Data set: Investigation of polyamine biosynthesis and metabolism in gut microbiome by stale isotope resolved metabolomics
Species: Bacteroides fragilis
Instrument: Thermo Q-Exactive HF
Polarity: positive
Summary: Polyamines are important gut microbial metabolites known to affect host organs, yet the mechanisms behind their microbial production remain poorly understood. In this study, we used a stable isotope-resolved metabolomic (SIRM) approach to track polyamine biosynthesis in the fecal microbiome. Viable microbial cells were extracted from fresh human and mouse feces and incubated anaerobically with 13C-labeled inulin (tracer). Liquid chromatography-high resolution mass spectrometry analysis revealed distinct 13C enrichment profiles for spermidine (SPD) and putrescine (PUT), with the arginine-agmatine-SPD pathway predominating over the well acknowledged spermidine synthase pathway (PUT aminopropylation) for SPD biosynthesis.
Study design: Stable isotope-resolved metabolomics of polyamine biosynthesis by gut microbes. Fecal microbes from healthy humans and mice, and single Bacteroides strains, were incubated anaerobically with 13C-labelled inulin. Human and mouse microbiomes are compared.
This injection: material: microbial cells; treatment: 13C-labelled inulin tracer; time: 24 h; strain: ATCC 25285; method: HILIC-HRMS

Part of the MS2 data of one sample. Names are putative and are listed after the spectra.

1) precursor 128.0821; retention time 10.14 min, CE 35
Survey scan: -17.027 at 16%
51.0269 12
51.0592 14
52.9475 16
54.9593 16
54.9697 15
56.9372 14
57.0330 12 C3H5O+ loss of C2H5N3
63.0557 13
64.0182 12 C4H2N+ loss of CH8N2O
68.0502 19 C4H6N+ loss of CH4N2O
82.0657 45
83.0611 27 C4H7N2+ loss of CH3NO
84.0814 17
85.0767 100 C4H9N2+ loss of HNCO
86.0607 28 C4H8NO+ loss of CH2N2
100.0764 14
111.0561 28 C5H7N2O+ loss of NH3
128.0821 45 C5H10N3O+ (precursor)
2) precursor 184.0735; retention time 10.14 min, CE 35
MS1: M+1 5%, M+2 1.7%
60.0816 7 C3H10N+ loss of C2H5O4P
86.0971 35 C5H12N+ loss of H3PO4
98.9848 2 H4O4P+ loss of C5H11N
125.0001 33 C2H6O4P+ loss of C3H9N
184.0735 100 C5H15NO4P+ (precursor)
3) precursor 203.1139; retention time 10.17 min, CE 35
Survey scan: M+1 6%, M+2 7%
60.0564 7
70.0659 14 C4H8N+ loss of C3H7N3O3
84.0815 4
88.0763 2 C4H10NO+ loss of C3H5N3O2
98.0606 9 C5H8NO+ loss of C2H7N3O2
100.0763 6 C5H10NO+ loss of C2H5N3O2
112.0875 6 C5H10N3+ loss of C2H5NO3
115.0870 8 C5H11N2O+ loss of C2H4N2O2
116.0710 19 C5H10NO2+ loss of C2H5N3O
126.0552 3 C6H8NO2+ loss of CH7N3O
129.1024 2
130.0977 4 C5H12N3O+ loss of C2H3NO2
138.0554 3
143.0814 3 C6H11N2O2+ loss of CH4N2O
144.0658 53 C6H10NO3+ loss of CH5N3
157.1087 2 C6H13N4O+ loss of CH2O2
158.0926 21 C6H12N3O2+ loss of CH3NO
161.0924 4 C6H13N2O3+ loss of CH2N2
175.1192 45 C6H15N4O2+ loss of CO
186.0877 13 C7H12N3O3+ loss of NH3
203.1141 100 C7H15N4O3+ (precursor)
4) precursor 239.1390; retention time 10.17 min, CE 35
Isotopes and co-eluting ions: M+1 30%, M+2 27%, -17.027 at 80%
56.0504 7 C3H6N+ loss of C9H13NO3
84.0816 4 C5H10N+ loss of C7H9NO3
89.0603 4
148.1125 4 C10H14N+ loss of C2H5NO3
164.1075 7 C10H14NO+ loss of C2H5NO2
165.1391 18 C10H17N2+ loss of C2H2O3
166.1232 4 C10H16NO+ loss of C2H3NO2
176.1074 9 C11H14NO+ loss of CH5NO2
193.1338 100 C11H17N2O+ loss of CH2O2
194.1182 5 C11H16NO2+ loss of CH3NO
194.1372 5
203.9171 9
212.1283 17 C11H18NO3+ loss of HCN
221.1288 15 C12H17N2O2+ loss of H2O
239.1391 46 C12H19N2O3+ (precursor)
5) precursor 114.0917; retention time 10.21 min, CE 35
68.0503 20 C4H6N+ loss of C2H6O
69.0706 6 C5H9+ loss of CH3NO
70.0660 79 C4H8N+ loss of C2H4O
71.0693 12
79.0550 9 C6H7+ loss of H2O + NH3
96.0814 7 C6H10N+ loss of H2O
114.0918 100 C6H12NO+ (precursor)
6) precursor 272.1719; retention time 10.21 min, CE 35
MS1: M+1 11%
60.0565 7
70.0659 49 C4H8N+
112.0873 8 C5H10N3+ loss of C6H12N2O3
115.0871 5 C5H11N2O+ loss of C6H11N3O2
116.0710 13 C5H10NO2+ loss of C6H12N4O
140.0821 10 C6H10N3O+ loss of C5H12N2O2
157.1086 6 C6H13N4O+ loss of C5H9NO2
158.0927 14 C6H12N3O2+ loss of C5H10N2O
175.1193 92 C6H15N4O2+ loss of C5H7NO
195.1132 5 C10H15N2O2+ loss of CH7N3O
213.1236 10 C10H17N2O3+ loss of CH5N3
254.1616 8 C11H20N5O2+ loss of H2O
255.1455 14 C11H19N4O3+ loss of NH3
272.1721 100 C11H22N5O3+ (precursor)
7) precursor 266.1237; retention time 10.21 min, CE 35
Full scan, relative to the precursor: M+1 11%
86.0608 9 C4H8NO+ loss of C6H12O6
87.0449 9
97.0291 5 C5H5O2+ loss of C5H15NO5
98.0606 20 C5H8NO+ loss of C5H12O6
116.0711 23 C5H10NO2+ loss of C5H10O5
128.0710 5 C6H10NO2+ loss of C4H10O5
182.0815 15 C9H12NO3+ loss of CH8O4
194.0814 7 C10H12NO3+ loss of H8O4
212.0923 4 C10H14NO4+ loss of 3 H2O
230.1026 33 C10H16NO5+ loss of 2 H2O
248.1133 100 C10H18NO6+ loss of H2O
266.1242 11 C10H20NO7+ (precursor)
8) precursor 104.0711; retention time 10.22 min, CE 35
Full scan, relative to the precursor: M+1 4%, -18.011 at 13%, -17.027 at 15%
69.0343 26 C4H5O+ loss of H2O + NH3
86.0607 26 C4H8NO+ loss of H2O
87.0448 100 C4H7O2+ loss of NH3
104.0711 4 C4H10NO2+ (precursor)
9) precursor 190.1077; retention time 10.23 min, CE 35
70.0296 24 C3H4NO+ loss of C5H12O3
70.0658 8 C4H8N+ loss of C4H8O4
74.0243 12 C2H4NO2+ loss of C6H12O2
76.0401 17 C2H6NO2+ loss of C6H10O2
84.0813 4 C5H10N+ loss of C3H6O4
86.0605 4 C4H8NO+ loss of C4H8O3
88.0398 7 C3H6NO2+ loss of C5H10O2
98.0607 36 C5H8NO+ loss of C3H8O3
110.0241 5 C5H4NO2+ loss of C3H12O2
116.0711 100 C5H10NO2+ loss of C3H6O2
117.0744 10
145.0610 28
173.0927 5
190.1078 40 C8H16NO4+ (precursor)
10) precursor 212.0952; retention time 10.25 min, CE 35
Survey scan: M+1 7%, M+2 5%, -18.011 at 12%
53.0241 1
72.0816 3 C4H10N+ loss of C3H8O4S
90.0920 8 C4H12NO+ loss of C3H6O3S
123.0114 8 C3H7O3S+ loss of C4H11NO
168.0692 4 C5H14NO3S+ loss of C2H4O
212.0954 100 C7H18NO4S+ (precursor)
11) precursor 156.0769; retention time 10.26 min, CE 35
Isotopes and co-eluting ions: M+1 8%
95.0610 6 C5H7N2+ loss of CH3NO2
110.0718 100 C5H8N3+ loss of CH2O2
156.0771 20 C6H10N3O2+ (precursor)
12) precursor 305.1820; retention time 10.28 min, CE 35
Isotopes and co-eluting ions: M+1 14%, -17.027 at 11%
70.0659 11 C4H8N+
84.0450 4 C4H6NO+
84.0815 100 C5H10N+
101.1079 5 C5H13N2+
113.0600 6 C6H9O2+ loss of C6H16N4O3
127.0388 4 C6H7O3+ loss of C6H18N4O2
129.1025 73 C6H13N2O+ loss of C6H12N2O4
130.0865 14 C6H12NO2+ loss of C6H13N3O3
131.0818 7 C5H11N2O2+ loss of C7H14N2O3
147.1130 15 C6H15N2O2+ loss of C6H10N2O3
159.0766 9 C6H11N2O3+ loss of C6H14N2O2
169.0972 5 C8H13N2O2+ loss of C4H12N2O3
175.1191 5 C6H15N4O2+ loss of C6H10O3
186.1234 10
287.1720 7 C12H23N4O4+ loss of H2O
288.1556 4 C12H22N3O5+ loss of NH3
305.1822 41 C12H25N4O5+ (precursor)
13) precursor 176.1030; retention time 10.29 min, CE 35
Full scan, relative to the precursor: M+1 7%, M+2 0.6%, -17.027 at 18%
70.0659 28 C4H8N+ loss of C2H6N2O3
113.0714 44 C5H9N2O+ loss of CH5NO2
114.0554 9 C5H8NO2+ loss of CH6N2O
115.0871 14 C5H11N2O+ loss of CH3NO2
116.0711 9 C5H10NO2+ loss of CH4N2O
159.0767 100 C6H11N2O3+ loss of NH3
14) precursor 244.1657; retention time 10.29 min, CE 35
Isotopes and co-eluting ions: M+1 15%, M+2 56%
70.0659 76 C4H8N+ loss of C7H14N2O3
84.0450 5 C4H6NO+ loss of C7H16N2O2
84.0815 100 C5H10N+ loss of C6H12N2O3
101.1079 12 C5H13N2+ loss of C6H9NO3
116.0710 9 C5H10NO2+ loss of C6H12N2O
129.1025 35 C6H13N2O+ loss of C5H9NO2
130.0865 18 C6H12NO2+ loss of C5H10N2O
139.0868 27 C7H11N2O+ loss of C4H11NO2
147.1130 31 C6H15N2O2+ loss of C5H7NO
167.0817 29 C8H11N2O2+ loss of C3H11NO
181.0974 6 C9H13N2O2+ loss of C2H9NO
203.2004 4
209.0923 76
209.1288 11 C11H17N2O2+ loss of H2O + NH3
226.1554 11 C11H20N3O2+ loss of H2O
227.1029 67
227.1391 9 C11H19N2O3+ loss of NH3
228.1063 4
244.1659 46 C11H22N3O3+ (precursor)
15) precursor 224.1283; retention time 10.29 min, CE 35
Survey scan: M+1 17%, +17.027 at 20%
58.0660 6 C3H8N+ loss of C9H10O3
60.0816 4 C3H10N+ loss of C9H8O3
70.0659 2 C4H8N+ loss of C8H10O3
79.0550 8 C6H7+ loss of C6H11NO3
84.0814 2 C5H10N+ loss of C7H8O3
93.0705 27 C7H9+ loss of C5H9NO3
110.0716 2
119.0495 4 C8H7O+ loss of C4H11NO2
121.0652 21 C8H9O+ loss of C4H9NO2
149.0235 3
165.0549 46 C9H9O3+ loss of C3H9N
166.0582 2
204.1799 2
204.1900 4
206.1028 2
224.1284 100 C12H18NO3+ (precursor)
16) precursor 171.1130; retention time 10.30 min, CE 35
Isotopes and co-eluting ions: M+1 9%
70.0659 2 C4H8N+ loss of C4H7NO2
72.0452 8 C3H6NO+ loss of C5H9NO
83.0862 3 C6H11+ loss of C2H4N2O2
89.0716 13 C3H9N2O+ loss of C5H6O
98.9847 4
125.1077 51 C7H13N2+ loss of CH2O2
154.0863 3 C8H12NO2+ loss of NH3
171.1131 100 C8H15N2O2+ (precursor)
17) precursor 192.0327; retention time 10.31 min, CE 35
58.9959 6 C2H3S+ loss of C4H7NO4
70.0296 24 C3H4NO+ loss of C3H6O3S
74.0244 11 C2H4NO2+ loss of C4H6O2S
76.0400 15 C2H6NO2+ loss of C4H4O2S
86.9906 7 C3H3OS+ loss of C3H7NO3
88.0400 23 C3H6NO2+ loss of C3H4O2S
100.0222 25 C4H6NS+ loss of C2H4O4
105.0011 11 C3H5O2S+ loss of C3H5NO2
110.0243 5 C5H4NO2+ loss of CH6O2S
133.0651 9
145.0610 20
146.0273 100 C5H8NO2S+ loss of CH2O2
192.0329 12 C6H10NO4S+ (precursor)
18) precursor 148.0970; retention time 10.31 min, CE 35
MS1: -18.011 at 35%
51.9529 9
65.0391 11 C5H5+ loss of CH9NO3
69.8828 11
84.0452 16 C4H6NO+ loss of C2H8O2
84.0814 16 C5H10N+ loss of CH2O2 + H2O
86.0608 29 C4H8NO+ loss of C2H6O2
94.0656 12 C6H8N+ loss of 3 H2O
104.9344 9
121.0288 20
130.0865 54 C6H12NO2+ loss of H2O
148.0970 100 C6H14NO3+ (precursor)
19) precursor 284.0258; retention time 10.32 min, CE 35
70.0659 14 C4H8N+
73.0292 49 C3H5O2+
74.0066 5 C2H4NS+
84.0450 7 C4H6NO+ loss of C4H8O5S2
84.0814 9 C5H10N+ loss of C3H4O6S2
94.9626 9 CH3OS2+ loss of C7H11NO5
98.0606 6 C5H8NO+ loss of C3H6O5S2
100.0221 32 C4H6NS+ loss of C4H8O6S
108.0447 6 C6H6NO+ loss of C2H8O5S2
110.0719 22
122.9572 21 C2H3O2S2+ loss of C6H11NO4
126.0553 35 C6H8NO2+ loss of C2H6O4S2
146.0273 100 C5H8NO2S+ loss of C3H6O4S
150.0552 11 C8H8NO2+ loss of H6O4S2
156.0770 9
168.0660 18 C8H10NO3+ loss of H4O3S2
177.9997 4 C5H8NO2S2+ loss of C3H6O4
192.0327 56 C6H10NO4S+ loss of C2H4O2S
194.9785 18 C5H7O4S2+ loss of C3H7NO2
206.0216 21
238.0204 51 C7H12NO4S2+ loss of CH2O2
248.0322 5
284.0260 14 C8H14NO6S2+ (precursor)
20) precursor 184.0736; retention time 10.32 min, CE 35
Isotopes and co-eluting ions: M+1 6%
60.0816 6 C3H10N+ loss of C2H5O4P
86.0971 34 C5H12N+ loss of H3PO4
98.9848 2 H4O4P+ loss of C5H11N
125.0002 30 C2H6O4P+ loss of C3H9N
184.0736 100 C5H15NO4P+ (precursor)
21) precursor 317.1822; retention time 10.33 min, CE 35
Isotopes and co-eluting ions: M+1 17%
70.0659 63 C4H8N+
84.0816 9 C5H10N+
86.0607 7 C4H8NO+
100.0763 6 C5H10NO+
116.0710 8 C5H10NO2+
127.0869 100 C6H11N2O+ loss of C7H14N2O4
128.0709 18 C6H10NO2+ loss of C7H15N3O3
129.1028 8 C6H13N2O+ loss of C7H12N2O4
145.0974 24 C6H13N2O2+ loss of C7H12N2O3
155.0818 50 C7H11N2O2+ loss of C6H14N2O3
163.1080 12 C6H15N2O3+ loss of C7H10N2O2
175.1190 12 C6H15N4O2+ loss of C7H10O3
214.0911 5
242.1504 14 C11H20N3O3+ loss of C2H5NO2
260.1606 14 C11H22N3O4+ loss of C2H3NO
272.1719 8
281.1610 6 C13H21N4O3+ loss of 2 H2O
299.1721 12 C13H23N4O4+ loss of H2O
317.1824 45 C13H25N4O5+ (precursor)
22) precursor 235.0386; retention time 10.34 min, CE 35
60.0452 32 C2H6NO+ loss of C5H5NO4S
70.0658 5 C4H8N+ loss of C3H3NO5S
76.0401 16 C2H6NO2+ loss of C5H5NO3S
84.0451 19 C4H6NO+ loss of C3H5NO4S
84.0813 9 C5H10N+ loss of C2HNO5S
86.0066 29 C3H4NS+ loss of C4H7NO5
102.0556 9 C4H8NO2+ loss of C3H3NO3S
106.0504 16 C3H8NO3+ loss of C4H3NO2S
116.0168 6 C4H6NOS+ loss of C3H5NO4
124.0397 4 C6H6NO2+ loss of CH5NO3S
130.0501 21 C5H8NO3+ loss of C2H3NO2S
132.0117 55 C4H6NO2S+ loss of C3H5NO3
143.0277 27 C5H7N2OS+ loss of C2H4O4
144.9933 6
146.0273 16 C5H8NO2S+ loss of C2H3NO3
148.0607 48 C5H10NO4+ loss of C2HNOS
154.0502 4 C7H8NO3+ loss of H3NO2S
171.0223 8 C6H7N2O2S+ loss of CH2O2 + H2O
171.0765 6 C7H11N2O3+ loss of O2S
189.0331 100 C6H9N2O3S+ loss of CH2O2
189.0867 4
192.0325 8 C6H10NO4S+ loss of HNCO
217.0822 15
235.0384 8 C7H11N2O5S+ (precursor)

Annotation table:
1 (128.0821): The ion is C5H10N3O+.
2 (184.0735): The ion is C5H15NO4P+.
3 (203.1139): Level 3: related to the [M+H]+ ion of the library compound, CCC(=O)NC(CCCN=C(N)N)C(=O)O, with -C2H4 (-28.0313 Da). 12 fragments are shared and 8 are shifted. Likely C7H14N4O3, observed as [M+H]+. The link is tentative.
4 (239.1390): The ion is C12H19N2O3+.
Possible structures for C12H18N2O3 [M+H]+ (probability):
O=C(O)C1C2CNCC(C2)C2CCCC(=O)N21, p=0.04
2-amino-6-(2-formyl-5-methylpyrrol-1-yl)hexanoic acid, Cc1ccc(C=O)n1CCCCC(N)C(=O)O (in silico), p=0.04
O=C(O)C1CC2(CN1)CC1(CCCC1)NC2=O, p=0.03
something else, p=0.89
5 (114.0917): The ion is C6H12NO+.
6 (272.1719): Tentative: Prolylarginine (C11H21N5O3, [M+H]+), N=C(N)NCCCC(NC(=O)C1CCCN1)C(=O)O, or a close isomer.
7 (266.1237): Level 3: related to the [M+H]+ ion of a known compound, O=CC(NCC(O)CO)C(O)C(O)C(O)CO, with +C (+12.0000 Da). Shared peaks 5, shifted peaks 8. Formula C10H19NO7, [M+H]+. The scaffold is a hypothesis.
8 (104.0711): The ion is C4H10NO2+.
9 (190.1077): The ion is C8H16NO4+. Likely class: Carboxylic acids and derivatives.
10 (212.0952): The ion is C7H18NO4S+.
11 (156.0769): The ion is C6H10N3O2+.
12 (305.1820): Ion C12H25N4O5+, likely [M+H]+ of C12H24N4O5; structure open.
Possible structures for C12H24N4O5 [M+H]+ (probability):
Lys-Gly-Thr, CC(O)C(NC(=O)CNC(=O)C(N)CCCCN)C(=O)O, p=0.41
something else, p=0.59
13 (176.1030): Neutral formula C6H13N3O3 ([M+H]+); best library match Citrulline, SMILES NC(=O)NCCCC(N)C(=O)O.
14 (244.1657): Ion C11H22N3O3+, likely [M+H]+ of C11H21N3O3; structure open. Likely class: Carboxylic acids and derivatives.
15 (224.1283): The ion is C12H18NO3+.
16 (171.1130): Ion C8H15N2O2+, likely [M+H]+ of C8H14N2O2; structure open.
17 (192.0327): The ion is C6H10NO4S+.
18 (148.0970): The ion is C6H14NO3+.
19 (284.0258): Ion C8H14NO6S2+, likely [M+H]+ of C8H13NO6S2; structure open.
Possible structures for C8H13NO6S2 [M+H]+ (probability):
CC(NC(CSSCC(=O)O)C(=O)O)C(=O)O (in silico), p=0.18
something else, p=0.82
20 (184.0736): The ion is C5H15NO4P+.
21 (317.1822): Ion C13H25N4O5+, likely [M+H]+ of C13H24N4O5; structure open.
Possible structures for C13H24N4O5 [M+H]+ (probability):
NCC(=O)N1CCCC1C(=O)NC(CCC(O)CN)C(=O)O, p=0.19
something else, p=0.81
22 (235.0386): Ion C7H11N2O5S+, likely [M+H]+ of C7H10N2O5S; structure open.
Possible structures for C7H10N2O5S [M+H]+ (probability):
O=C(O)CNC(=O)C1CSC(C(=O)O)N1 (in silico), p=0.13
O=C1NC(C(=O)NC(CO)C(=O)O)CS1, p=0.04
something else, p=0.83
